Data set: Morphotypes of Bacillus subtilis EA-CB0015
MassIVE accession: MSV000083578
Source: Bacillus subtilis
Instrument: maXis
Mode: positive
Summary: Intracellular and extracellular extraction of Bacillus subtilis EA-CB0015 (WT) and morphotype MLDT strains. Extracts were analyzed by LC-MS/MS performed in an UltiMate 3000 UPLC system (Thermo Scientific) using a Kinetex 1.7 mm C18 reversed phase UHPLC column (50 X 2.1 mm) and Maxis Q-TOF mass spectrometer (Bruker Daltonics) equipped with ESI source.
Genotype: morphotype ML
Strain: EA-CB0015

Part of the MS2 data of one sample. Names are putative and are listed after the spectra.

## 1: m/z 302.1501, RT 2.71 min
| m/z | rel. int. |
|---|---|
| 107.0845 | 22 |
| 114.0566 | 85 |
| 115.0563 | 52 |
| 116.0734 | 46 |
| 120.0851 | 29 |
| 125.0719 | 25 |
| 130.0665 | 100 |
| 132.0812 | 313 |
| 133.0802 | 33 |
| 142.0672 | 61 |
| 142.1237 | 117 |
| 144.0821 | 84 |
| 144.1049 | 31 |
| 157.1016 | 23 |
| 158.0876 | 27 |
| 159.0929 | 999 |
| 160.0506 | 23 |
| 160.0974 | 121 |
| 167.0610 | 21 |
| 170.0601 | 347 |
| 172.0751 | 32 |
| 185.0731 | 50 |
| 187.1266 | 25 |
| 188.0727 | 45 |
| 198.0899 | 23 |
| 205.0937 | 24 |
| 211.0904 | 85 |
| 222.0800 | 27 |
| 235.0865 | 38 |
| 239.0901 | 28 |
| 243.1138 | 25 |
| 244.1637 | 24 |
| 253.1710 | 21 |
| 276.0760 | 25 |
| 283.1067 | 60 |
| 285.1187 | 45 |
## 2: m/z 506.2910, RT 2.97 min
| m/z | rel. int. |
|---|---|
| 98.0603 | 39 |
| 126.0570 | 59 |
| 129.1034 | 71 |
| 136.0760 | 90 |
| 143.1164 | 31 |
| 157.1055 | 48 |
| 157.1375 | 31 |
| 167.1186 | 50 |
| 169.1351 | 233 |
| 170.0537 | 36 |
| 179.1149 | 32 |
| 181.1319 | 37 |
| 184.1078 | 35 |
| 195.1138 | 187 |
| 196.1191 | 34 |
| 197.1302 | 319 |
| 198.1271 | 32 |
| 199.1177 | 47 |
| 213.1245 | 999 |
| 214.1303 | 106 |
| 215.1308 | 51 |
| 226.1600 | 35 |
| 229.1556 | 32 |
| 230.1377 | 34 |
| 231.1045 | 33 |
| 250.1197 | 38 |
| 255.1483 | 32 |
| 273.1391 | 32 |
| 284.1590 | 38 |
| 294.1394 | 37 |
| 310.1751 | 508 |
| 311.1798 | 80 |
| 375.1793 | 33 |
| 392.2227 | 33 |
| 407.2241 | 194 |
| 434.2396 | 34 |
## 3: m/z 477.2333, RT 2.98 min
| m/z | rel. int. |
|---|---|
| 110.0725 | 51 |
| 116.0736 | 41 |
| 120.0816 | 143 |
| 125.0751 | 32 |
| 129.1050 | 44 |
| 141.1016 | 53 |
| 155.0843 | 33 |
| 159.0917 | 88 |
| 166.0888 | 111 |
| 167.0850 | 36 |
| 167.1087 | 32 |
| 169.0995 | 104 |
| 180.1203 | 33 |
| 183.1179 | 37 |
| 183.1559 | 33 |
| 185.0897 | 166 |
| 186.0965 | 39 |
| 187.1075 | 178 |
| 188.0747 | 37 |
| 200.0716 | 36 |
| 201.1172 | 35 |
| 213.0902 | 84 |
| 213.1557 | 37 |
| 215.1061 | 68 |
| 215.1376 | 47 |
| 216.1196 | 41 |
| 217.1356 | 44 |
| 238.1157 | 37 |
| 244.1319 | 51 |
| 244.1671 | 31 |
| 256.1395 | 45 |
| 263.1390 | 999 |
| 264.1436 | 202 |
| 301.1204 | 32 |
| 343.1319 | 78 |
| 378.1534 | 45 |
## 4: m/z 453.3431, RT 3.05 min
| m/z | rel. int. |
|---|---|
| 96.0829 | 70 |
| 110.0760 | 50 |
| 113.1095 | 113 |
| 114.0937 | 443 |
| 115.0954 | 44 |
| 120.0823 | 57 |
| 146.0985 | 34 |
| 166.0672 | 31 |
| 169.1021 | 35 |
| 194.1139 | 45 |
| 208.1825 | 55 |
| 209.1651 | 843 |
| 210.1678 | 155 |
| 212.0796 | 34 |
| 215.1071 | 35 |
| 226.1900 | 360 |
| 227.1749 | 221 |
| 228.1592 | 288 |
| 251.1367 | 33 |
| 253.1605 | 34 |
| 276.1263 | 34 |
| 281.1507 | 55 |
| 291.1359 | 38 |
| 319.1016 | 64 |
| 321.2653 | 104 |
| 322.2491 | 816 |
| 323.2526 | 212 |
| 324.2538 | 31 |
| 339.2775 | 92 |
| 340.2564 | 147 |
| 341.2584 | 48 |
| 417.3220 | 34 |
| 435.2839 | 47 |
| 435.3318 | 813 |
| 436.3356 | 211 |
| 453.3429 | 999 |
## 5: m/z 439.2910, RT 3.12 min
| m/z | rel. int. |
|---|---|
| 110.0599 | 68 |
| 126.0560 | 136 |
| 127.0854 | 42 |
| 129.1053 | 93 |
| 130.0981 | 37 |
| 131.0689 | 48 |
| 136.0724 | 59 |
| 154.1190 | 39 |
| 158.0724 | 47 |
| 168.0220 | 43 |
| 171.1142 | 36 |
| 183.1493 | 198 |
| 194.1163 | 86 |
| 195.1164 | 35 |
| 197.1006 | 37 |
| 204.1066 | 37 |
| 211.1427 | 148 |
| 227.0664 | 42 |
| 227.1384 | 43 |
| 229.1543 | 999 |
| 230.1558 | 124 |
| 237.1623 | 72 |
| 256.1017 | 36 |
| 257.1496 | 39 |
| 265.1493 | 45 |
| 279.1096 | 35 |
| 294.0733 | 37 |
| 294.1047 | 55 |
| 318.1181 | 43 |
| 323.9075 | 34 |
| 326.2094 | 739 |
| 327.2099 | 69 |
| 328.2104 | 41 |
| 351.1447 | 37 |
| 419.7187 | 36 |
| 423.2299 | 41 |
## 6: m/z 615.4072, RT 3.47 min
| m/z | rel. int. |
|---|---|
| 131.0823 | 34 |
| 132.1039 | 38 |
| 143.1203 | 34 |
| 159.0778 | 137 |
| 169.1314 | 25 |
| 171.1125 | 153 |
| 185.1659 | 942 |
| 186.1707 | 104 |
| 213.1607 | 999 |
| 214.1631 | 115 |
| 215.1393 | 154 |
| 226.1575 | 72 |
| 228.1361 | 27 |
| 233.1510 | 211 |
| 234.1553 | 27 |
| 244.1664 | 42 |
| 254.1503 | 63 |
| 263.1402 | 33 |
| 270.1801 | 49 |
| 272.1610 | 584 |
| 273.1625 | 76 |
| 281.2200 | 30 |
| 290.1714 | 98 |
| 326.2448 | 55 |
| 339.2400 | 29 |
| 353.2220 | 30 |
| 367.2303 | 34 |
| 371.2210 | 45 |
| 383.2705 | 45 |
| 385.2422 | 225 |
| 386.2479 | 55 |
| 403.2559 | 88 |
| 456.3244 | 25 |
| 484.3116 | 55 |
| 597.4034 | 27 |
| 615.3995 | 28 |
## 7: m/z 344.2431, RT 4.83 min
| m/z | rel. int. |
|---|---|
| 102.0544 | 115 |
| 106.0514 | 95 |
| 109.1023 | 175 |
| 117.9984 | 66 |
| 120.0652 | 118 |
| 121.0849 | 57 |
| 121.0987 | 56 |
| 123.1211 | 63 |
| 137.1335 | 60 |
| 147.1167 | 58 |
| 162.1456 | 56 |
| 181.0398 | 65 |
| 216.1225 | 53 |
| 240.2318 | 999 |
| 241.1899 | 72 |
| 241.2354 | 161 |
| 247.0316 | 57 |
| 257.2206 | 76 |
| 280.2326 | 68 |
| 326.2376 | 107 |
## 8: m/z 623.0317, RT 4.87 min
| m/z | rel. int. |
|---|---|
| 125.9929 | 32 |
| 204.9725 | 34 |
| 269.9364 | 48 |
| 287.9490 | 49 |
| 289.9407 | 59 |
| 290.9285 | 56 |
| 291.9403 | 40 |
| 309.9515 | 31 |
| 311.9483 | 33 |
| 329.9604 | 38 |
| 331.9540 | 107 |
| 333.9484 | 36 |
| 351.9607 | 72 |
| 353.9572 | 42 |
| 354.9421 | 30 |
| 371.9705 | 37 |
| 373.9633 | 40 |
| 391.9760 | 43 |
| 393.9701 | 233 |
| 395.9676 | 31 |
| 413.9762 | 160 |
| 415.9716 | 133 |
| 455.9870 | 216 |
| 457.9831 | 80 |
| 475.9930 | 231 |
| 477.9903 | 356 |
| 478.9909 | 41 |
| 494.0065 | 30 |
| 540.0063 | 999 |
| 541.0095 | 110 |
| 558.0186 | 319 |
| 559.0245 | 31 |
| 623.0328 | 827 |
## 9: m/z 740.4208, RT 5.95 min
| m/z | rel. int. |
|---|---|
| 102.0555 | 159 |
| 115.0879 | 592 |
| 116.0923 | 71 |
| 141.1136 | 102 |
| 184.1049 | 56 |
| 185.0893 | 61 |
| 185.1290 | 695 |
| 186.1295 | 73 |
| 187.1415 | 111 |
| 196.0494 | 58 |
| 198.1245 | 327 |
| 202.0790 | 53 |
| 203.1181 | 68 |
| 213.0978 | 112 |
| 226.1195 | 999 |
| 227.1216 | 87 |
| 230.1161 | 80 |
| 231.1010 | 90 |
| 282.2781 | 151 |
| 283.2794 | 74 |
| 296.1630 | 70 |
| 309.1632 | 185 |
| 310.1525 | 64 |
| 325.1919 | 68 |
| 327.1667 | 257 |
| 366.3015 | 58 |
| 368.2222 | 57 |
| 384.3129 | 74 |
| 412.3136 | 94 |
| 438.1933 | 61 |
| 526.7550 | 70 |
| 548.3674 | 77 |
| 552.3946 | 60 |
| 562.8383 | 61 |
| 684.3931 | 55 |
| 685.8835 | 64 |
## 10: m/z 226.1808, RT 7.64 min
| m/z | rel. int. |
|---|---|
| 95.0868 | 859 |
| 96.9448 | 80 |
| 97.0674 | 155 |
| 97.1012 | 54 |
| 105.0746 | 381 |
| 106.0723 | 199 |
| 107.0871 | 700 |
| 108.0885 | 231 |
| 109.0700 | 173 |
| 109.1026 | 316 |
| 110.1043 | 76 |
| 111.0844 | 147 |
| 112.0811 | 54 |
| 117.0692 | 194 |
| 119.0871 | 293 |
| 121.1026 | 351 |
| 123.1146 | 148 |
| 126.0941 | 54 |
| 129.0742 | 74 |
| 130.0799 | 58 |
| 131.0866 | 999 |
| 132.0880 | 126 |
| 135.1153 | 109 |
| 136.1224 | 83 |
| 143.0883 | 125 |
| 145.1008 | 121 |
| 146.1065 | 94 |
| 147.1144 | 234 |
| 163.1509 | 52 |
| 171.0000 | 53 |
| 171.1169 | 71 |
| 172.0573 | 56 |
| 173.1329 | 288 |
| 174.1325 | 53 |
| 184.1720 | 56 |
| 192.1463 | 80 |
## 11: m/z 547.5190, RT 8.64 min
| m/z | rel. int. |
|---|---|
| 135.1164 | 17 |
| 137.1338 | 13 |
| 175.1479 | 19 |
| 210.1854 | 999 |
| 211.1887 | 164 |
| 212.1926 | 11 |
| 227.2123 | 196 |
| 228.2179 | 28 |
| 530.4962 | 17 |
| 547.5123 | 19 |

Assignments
1 (302.1501): The ion is C16H20N3O3+. Likely class: Carboxylic acids and derivatives.
Peak assignments: 114.0566: C5H8NO2+ | 130.0665: C9H8N+ | 132.0812: C9H10N+ | 142.1237: C8H16NO+ | 144.0821: C10H10N+ | 159.0929: C10H11N2+ | 170.0601: C11H8NO+ | 185.0731: C11H9N2O+ | 188.0727: C11H10NO2+
2 (506.2910): Likely formula C25H39N5O6 ([M+H]+, ion C25H40N5O6+). Likely class: Polypeptides. Confidence 0.93.
Peak assignments: 129.1034: C6H13N2O+ | 136.0760: C8H10NO+ | 167.1186: C9H15N2O+ | 169.1351: C9H17N2O+ | 195.1138: C10H15N2O2+ | 197.1302: C10H17N2O2+ | 213.1245: C10H17N2O3+
Chance of each structure for C25H39N5O6 [M+H]+: CC(C)C(N)C(=O)N1CCCC1C(=O)N1CCCC1C(=O)N1CCCC1C(=O)N1CCCC1C(=O)O (in silico), p=0.22 | other, p=0.78
3 (477.2333): Likely formula C23H32N4O7 ([M+H]+, ion C23H33N4O7+). Likely class: Carboxylic acids and derivatives. Confidence 0.96.
Peak assignments: 110.0725: C5H8N3+ | 120.0816: C8H10N+ | 141.1016: C7H13N2O+ | 159.0917: C10H11N2+ | 187.1075: C8H15N2O3+ | 217.1356: C13H17N2O+ | 256.1395: C9H22NO7+ | 263.1390: C14H19N2O3+ | 343.1319: C18H19N2O5+ | 378.1534: C19H24NO7+
Chance of each structure for C23H32N4O7 [M+H]+: CC(C)C(N)C(=O)NC(CC(=O)O)C(=O)N1CCCC1C(=O)NC(Cc1ccccc1)C(=O)O (in silico), p=0.09 | CC(C)C(NC(=O)C(N)CC(=O)O)C(=O)N1CCCC1C(=O)NC(Cc1ccccc1)C(=O)O (in silico), p=0.05 | other, p=0.86
4 (453.3431): The ion is C24H45N4O4+. Confidence 0.99.
Peak assignments: 120.0823: C8H10N+ | 169.1021: C13H13+ | 194.1139: C6H16N3O4+ | 208.1825: C12H22N3+ | 209.1651: C12H21N2O+ | 215.1071: C14H15O2+ | 226.1900: C12H24N3O+ | 227.1749: C12H23N2O2+ | 228.1592: C12H22NO3+ | 281.1507: C14H21N2O4+ | 321.2653: C18H33N4O+ | 322.2491: C18H32N3O2+ | 417.3220: C24H41N4O2+ | 435.3318: C24H43N4O3+ | 453.3429: C24H45N4O4+ (precursor)
5 (439.2910): Likely formula C22H38N4O5 ([M+H]+, ion C22H39N4O5+). Confidence 0.94.
Peak assignments: 110.0599: C6H8NO+ | 126.0560: C6H8NO2+ | 136.0724: C3H10N3O3+ | 158.0724: C9H8N3+ | 183.1493: C10H19N2O+ | 227.0664: C9H11N2O5+ | 227.1384: C11H19N2O3+ | 229.1543: C11H21N2O3+ | 265.1493: C9H21N4O5+ | 326.2094: C16H28N3O4+ | 328.2104: C17H30NO5+
Chance of each structure for C22H38N4O5 [M+H]+: CC(C)CC(N)C(=O)N1CCCC1C(=O)N1CCCC1C(=O)NC(CC(C)C)C(=O)O, p=0.13 | CCC(C)C(N)C(=O)N1CCCC1C(=O)N1CCCC1C(=O)NC(CC(C)C)C(=O)O (in silico), p=0.06 | CCC(C)C(N)C(=O)N1CCCC1C(=O)N1CCCC1C(=O)NC(C(=O)O)C(C)CC (in silico), p=0.05 | CCC(C)C(NC(=O)C1CCCN1C(=O)C1CCCN1C(=O)C(N)CC(C)C)C(=O)O (in silico), p=0.04 | other, p=0.72
6 (615.4072): Likely formula C29H54N6O8 ([M+H]+, ion C29H55N6O8+). Likely class: Carboxylic acids and derivatives.
Peak assignments: 159.0778: C6H11N2O3+ | 171.1125: C8H15N2O2+ | 185.1659: C10H21N2O+ | 213.1607: C11H21N2O2+ | 215.1393: C10H19N2O3+ | 244.1664: C11H22N3O3+ | 254.1503: C12H20N3O3+ | 272.1610: C12H22N3O4+ | 290.1714: C12H24N3O5+ | 326.2448: C17H32N3O3+ | 371.2210: C18H31N2O6+ | 484.3116: C23H42N5O6+
7 (344.2431): The ion is C18H34NO5+. Confidence 0.94.
Peak assignments: 102.0544: C4H8NO2+ | 106.0514: C3H8NO3+ | 109.1023: C8H13+ | 120.0652: C4H10NO3+ | 121.0849: C5H13O3+ | 137.1335: C10H17+ | 147.1167: C11H15+ | 216.1225: C10H18NO4+ | 240.2318: C15H30NO+
8 (623.0317): Not annotated.
9 (740.4208): C41H52F2N9O2+ fits the precursor and fragments; [M+H]+ of C41H51F2N9O2. Structure not assigned.
Peak assignments: 102.0555: C4H8NO2+ | 115.0879: C5H11N2O+ | 141.1136: C6H13N4+
10 (226.1808): The ion is C13H24NO2+.
Peak assignments: 95.0868: C7H11+ | 97.1012: C7H13+ | 107.0871: C8H11+ | 109.1026: C8H13+ | 117.0692: C9H9+ | 119.0871: C9H11+ | 121.1026: C9H13+ | 131.0866: C10H11+ | 145.1008: C11H13+ | 173.1329: C13H17+
11 (547.5190): C35H67N2O2+ fits the precursor and fragments; [M+H]+ of C35H66N2O2. Structure not assigned.
Peak assignments: 210.1854: C13H24NO+ | 227.2123: C13H27N2O+
